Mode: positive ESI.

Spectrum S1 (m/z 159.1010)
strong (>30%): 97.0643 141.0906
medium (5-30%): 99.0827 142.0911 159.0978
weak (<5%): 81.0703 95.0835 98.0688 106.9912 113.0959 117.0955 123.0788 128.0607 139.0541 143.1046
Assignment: Fragment formulas: 141.0906 C8H13O2+, 97.0643 C6H9O+. Ion C8H15O3+, likely [M+H]+ of C8H14O3; structure open. Estimated probability 0.99. Retention 1.0 min.
Candidates for C8H14O3 [M+H]+, with the chance of each: 7-keto-n-caprylic acid, CC(=O)CCCCCC(=O)O: 0.10 | not listed: 0.90

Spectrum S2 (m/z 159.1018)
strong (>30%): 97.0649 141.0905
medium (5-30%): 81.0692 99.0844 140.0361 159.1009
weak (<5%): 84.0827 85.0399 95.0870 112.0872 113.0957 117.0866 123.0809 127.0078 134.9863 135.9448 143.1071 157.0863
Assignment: Fragment formulas: 141.0905 C8H13O2+, 97.0649 C6H9O+, 81.0692 C6H9+. Ion C8H15O3+, likely [M+H]+ of C8H14O3; structure open. Estimated probability 0.98. Retention 1.0 min.
Candidates for C8H14O3 [M+H]+, with the chance of each: 7-keto-n-caprylic acid, CC(=O)CCCCCC(=O)O: 0.10 | not listed: 0.90

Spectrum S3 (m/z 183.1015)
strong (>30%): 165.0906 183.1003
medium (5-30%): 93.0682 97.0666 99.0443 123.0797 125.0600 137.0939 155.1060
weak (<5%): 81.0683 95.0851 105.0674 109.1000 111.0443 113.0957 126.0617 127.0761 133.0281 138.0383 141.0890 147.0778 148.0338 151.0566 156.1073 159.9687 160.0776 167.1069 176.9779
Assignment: Fragment formulas: 165.0906 C10H13O2+, 125.0600 C7H9O2+, 123.0797 C8H11O+. The ion is C10H15O3+. Estimated probability 1.00. Retention 1.3 min.

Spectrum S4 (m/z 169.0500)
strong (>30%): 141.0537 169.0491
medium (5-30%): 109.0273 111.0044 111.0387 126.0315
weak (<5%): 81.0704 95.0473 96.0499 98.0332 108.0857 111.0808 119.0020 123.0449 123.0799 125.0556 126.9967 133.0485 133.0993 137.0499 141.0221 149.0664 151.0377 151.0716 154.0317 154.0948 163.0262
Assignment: Fragments: 141.0537 C7H9O3+, 123.0449 C7H7O2+, 109.0273 C6H5O2+, 81.0704 C6H9+. Ion C8H9O4+, likely [M+H]+ of C8H8O4; structure open. Estimated probability 0.90. Retention 1.4 min.
Candidates for C8H8O4 [M+H]+, with the chance of each: 2,6-Dimethoxyquinone, COC1=CC(=O)C=C(OC)C1=O: 0.14 | (3,4-dihydroxy-5-methylphenyl) formate, Cc1cc(OC=O)cc(O)c1O: 0.11 | not listed: 0.75

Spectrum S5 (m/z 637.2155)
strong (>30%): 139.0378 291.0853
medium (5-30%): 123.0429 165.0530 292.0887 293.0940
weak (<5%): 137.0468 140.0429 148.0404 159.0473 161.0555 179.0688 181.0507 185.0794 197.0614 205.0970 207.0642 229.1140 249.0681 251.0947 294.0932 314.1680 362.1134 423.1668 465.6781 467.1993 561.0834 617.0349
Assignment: Not annotated. Retention 1.6 min.

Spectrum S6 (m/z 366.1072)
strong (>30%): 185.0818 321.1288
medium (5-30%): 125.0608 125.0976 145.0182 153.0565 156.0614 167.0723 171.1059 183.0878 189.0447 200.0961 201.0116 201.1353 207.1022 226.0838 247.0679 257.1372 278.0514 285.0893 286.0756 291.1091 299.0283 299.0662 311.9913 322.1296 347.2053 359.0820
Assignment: Unassigned. Retention 1.6 min.

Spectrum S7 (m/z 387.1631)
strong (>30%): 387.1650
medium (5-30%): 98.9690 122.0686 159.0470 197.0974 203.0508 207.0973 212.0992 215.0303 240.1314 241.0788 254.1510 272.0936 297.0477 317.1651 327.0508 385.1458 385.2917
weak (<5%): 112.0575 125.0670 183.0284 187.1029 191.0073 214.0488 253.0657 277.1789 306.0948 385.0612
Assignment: Not annotated. Retention 1.7 min.

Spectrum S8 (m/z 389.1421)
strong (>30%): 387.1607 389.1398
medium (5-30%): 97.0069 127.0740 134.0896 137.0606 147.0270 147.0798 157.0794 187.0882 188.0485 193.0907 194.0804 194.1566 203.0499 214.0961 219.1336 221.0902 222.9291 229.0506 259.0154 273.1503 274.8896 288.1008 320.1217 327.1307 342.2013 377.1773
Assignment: Unknown. Retention 1.7 min.

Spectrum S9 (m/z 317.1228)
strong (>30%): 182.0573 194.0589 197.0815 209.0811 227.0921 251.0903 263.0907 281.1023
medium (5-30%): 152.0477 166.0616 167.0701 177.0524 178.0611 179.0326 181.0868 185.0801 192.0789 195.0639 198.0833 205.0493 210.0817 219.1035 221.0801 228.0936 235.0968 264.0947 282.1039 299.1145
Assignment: Main product ions: 281.1023 C14H17O6+, 263.0907 C14H15O5+, 251.0903 C13H15O5+, 227.0921 C11H15O5+, 209.0811 C11H13O4+, 197.0815 C10H13O4+. Ion C14H21O8+, likely [M+H]+ of C14H20O8; structure open. Estimated probability 0.99. Retention 1.8 min.

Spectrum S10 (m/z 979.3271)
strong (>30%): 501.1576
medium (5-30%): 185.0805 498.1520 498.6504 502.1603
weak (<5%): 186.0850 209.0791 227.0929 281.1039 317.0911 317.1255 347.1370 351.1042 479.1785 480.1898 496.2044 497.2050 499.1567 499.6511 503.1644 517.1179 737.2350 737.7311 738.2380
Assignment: The ion is C40H60NaO26+. Estimated probability 0.97. Retention 1.9 min.

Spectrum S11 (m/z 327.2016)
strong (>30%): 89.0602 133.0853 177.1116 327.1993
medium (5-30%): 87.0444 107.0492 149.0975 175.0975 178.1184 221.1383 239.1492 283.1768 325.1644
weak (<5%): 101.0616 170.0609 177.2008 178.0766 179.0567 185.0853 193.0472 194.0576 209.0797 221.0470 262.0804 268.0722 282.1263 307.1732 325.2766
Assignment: Assigned ions: 239.1492 C10H23O6+, 221.1383 C10H21O5+, 133.0853 C6H13O3+, 107.0492 C7H7O+, 89.0602 C4H9O2+, 87.0444 C4H7O2+. [M+H]+ of C14H30O8: heptaethylene glycol, OCCOCCOCCOCCOCCOCCOCCO. Class: Organooxygen compounds. Estimated probability 0.92. Retention 2.0 min.
Candidates for C14H30O8 [M+H]+, with the chance of each: heptaethylene glycol, OCCOCCOCCOCCOCCOCCOCCO: 0.92 | not listed: 0.08

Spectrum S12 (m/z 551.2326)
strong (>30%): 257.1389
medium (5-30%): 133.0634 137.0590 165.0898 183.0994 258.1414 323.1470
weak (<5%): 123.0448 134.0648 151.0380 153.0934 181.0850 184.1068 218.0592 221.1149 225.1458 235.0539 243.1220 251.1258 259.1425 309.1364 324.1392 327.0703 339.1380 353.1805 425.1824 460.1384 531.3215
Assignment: Not annotated. Retention 2.0 min.

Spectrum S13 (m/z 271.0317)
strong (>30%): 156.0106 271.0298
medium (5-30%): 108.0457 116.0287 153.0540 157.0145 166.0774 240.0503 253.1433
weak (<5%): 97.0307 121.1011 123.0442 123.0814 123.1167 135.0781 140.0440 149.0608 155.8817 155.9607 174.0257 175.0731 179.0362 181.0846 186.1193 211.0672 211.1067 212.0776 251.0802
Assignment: [M+H]+ of C9H10N4O2S2: sulfamethizole, Cc1nnc(NS(=O)(=O)c2ccc(N)cc2)s1. Class: Benzene and substituted derivatives. Estimated probability 1.00. Retention 2.1 min.
Candidates for C9H10N4O2S2 [M+H]+, with the chance of each: sulfamethizole, Cc1nnc(NS(=O)(=O)c2ccc(N)cc2)s1: 1.00 | not listed: 0.00

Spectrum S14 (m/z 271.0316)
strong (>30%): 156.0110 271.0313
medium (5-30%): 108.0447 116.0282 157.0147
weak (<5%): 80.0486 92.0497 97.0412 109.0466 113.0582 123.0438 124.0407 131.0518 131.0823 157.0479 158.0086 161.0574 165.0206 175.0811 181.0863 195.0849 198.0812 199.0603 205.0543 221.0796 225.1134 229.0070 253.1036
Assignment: Fragments: 156.0110 C6H6NO2S+, 116.0282 C3H6N3S+, 108.0447 C6H6NO+. Formula C9H10N4O2S2, ion [M+H]+. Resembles sulfamethizole (Cc1nnc(NS(=O)(=O)c2ccc(N)cc2)s1) but not peak for peak; possibly an isomer. (Benzene and substituted derivatives). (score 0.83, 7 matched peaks). Retention 2.1 min.

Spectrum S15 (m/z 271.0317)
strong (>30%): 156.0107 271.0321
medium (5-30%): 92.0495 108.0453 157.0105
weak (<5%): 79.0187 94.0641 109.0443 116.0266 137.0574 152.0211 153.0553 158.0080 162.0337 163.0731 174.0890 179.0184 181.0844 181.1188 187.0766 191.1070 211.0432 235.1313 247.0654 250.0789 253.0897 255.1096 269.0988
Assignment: Main product ions: 156.0107 C6H6NO2S+, 92.0495 C6H6N+. [M+H]+ of sulfamethizole (C9H10N4O2S2); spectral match. Cc1nnc(NS(=O)(=O)c2ccc(N)cc2)s1. Compound class: Benzene and substituted derivatives. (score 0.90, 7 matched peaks). Retention 2.1 min.

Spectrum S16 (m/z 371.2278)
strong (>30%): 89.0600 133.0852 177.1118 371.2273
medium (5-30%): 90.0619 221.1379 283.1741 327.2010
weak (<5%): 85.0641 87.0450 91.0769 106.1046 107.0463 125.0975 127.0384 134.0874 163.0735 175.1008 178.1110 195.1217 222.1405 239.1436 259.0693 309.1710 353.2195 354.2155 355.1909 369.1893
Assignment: Assigned ions: 327.2010 C14H31O8+, 283.1741 C12H27O7+, 221.1379 C10H21O5+, 133.0852 C6H13O3+, 89.0600 C4H9O2+. The ion is C16H35O9+. Class: Organooxygen compounds. Estimated probability 0.99. Retention 2.2 min.

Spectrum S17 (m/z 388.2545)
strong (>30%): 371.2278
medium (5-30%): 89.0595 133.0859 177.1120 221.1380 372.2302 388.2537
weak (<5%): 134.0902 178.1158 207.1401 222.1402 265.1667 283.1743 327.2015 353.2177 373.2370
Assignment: Assigned ions: 371.2278 C16H35O9+, 133.0859 C6H13O3+, 89.0595 C4H9O2+. [M+NH4]+ of C16H34O9: Octaethylene glycol, OCCOCCOCCOCCOCCOCCOCCOCCO. Class: Organooxygen compounds. Estimated probability 0.90. Retention 2.3 min.
Candidates for C16H34O9 [M+NH4]+, with the chance of each: Octaethylene glycol, OCCOCCOCCOCCOCCOCCOCCOCCO: 0.90 | not listed: 0.10

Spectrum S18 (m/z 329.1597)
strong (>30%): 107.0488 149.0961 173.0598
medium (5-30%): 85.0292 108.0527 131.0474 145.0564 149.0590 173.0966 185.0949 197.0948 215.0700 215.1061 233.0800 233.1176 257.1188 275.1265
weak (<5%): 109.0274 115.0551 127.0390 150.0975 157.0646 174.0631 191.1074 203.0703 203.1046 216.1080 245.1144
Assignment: Fragments: 173.0598 C11H9O2+, 149.0961 C10H13O+, 107.0488 C7H7O+. Ion C16H25O7+, likely [M+H]+ of C16H24O7; structure open. Estimated probability 0.99. Retention 2.3 min.
Candidates for C16H24O7 [M+H]+, with the chance of each: Rhododendrin, CC(CCc1ccc(O)cc1)OC1OC(CO)C(O)C(O)C1O: 0.47 | CC(O)CCc1ccc(OC2OC(CO)C(O)C(O)C2O)cc1: 0.10 | not listed: 0.43

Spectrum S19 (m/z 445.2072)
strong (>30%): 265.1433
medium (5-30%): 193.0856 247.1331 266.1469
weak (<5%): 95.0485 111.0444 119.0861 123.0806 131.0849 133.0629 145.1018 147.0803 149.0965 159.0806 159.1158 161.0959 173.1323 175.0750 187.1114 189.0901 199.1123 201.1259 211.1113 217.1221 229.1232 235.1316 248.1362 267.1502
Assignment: Losses: C6H12O6 (a hexose) to 265.1433. [M+H]+ of C21H32O10; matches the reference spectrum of C1(OC2CC3(C)COC(C)(C2)C3(O)C=CC(C)=CC(=O)O)OC(CO)C(O)C(O)C1O. Regioisomers cannot be ruled out by MS2. Belongs to Lipids and lipid-like molecules / Prenol lipids. Retention 2.3 min.

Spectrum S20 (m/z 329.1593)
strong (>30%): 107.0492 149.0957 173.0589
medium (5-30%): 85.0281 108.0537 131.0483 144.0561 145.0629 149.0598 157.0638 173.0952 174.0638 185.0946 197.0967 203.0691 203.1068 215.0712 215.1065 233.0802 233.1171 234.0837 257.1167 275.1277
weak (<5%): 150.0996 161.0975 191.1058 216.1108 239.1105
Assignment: Assigned ions: 233.0802 C13H13O4+, 215.1065 C14H15O2+, 173.0589 C11H9O2+, 149.0957 C10H13O+, 131.0483 C9H7O+, 107.0492 C7H7O+. Ion C16H25O7+, likely [M+H]+ of C16H24O7; structure open. Estimated probability 1.00. Retention 2.3 min.
Candidates for C16H24O7 [M+H]+, with the chance of each: Rhododendrin, CC(CCc1ccc(O)cc1)OC1OC(CO)C(O)C(O)C1O: 0.47 | CC(O)CCc1ccc(OC2OC(CO)C(O)C(O)C2O)cc1: 0.10 | not listed: 0.43

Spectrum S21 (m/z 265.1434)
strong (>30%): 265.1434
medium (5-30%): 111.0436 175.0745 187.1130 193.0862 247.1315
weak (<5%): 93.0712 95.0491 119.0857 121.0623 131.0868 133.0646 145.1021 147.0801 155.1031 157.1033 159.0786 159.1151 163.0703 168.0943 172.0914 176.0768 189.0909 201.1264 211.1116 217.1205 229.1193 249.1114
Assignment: Fragments: 247.1315 C15H19O3+, 193.0862 C11H13O3+, 175.0745 C11H11O2+, 111.0436 C6H7O2+. The ion is C15H21O4+. Estimated probability 1.00. Retention 2.3 min.

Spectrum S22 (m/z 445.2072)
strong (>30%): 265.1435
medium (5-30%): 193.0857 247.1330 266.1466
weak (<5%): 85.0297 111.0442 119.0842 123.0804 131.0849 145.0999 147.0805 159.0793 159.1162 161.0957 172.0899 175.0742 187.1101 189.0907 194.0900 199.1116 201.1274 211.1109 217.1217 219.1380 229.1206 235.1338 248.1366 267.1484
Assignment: Losses: C6H12O6 (a hexose) to 265.1435. [M+H]+ of C21H32O10; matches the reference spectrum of CC(C=CC1(O)C2(C)COC1(C)CC(OC1OC(CO)C(O)C(O)C1O)C2)=CC(=O)O. No standard was run, so an isomer is possible. Compound class: Lipids and lipid-like molecules / Prenol lipids. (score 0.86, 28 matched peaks). Retention 2.3 min.
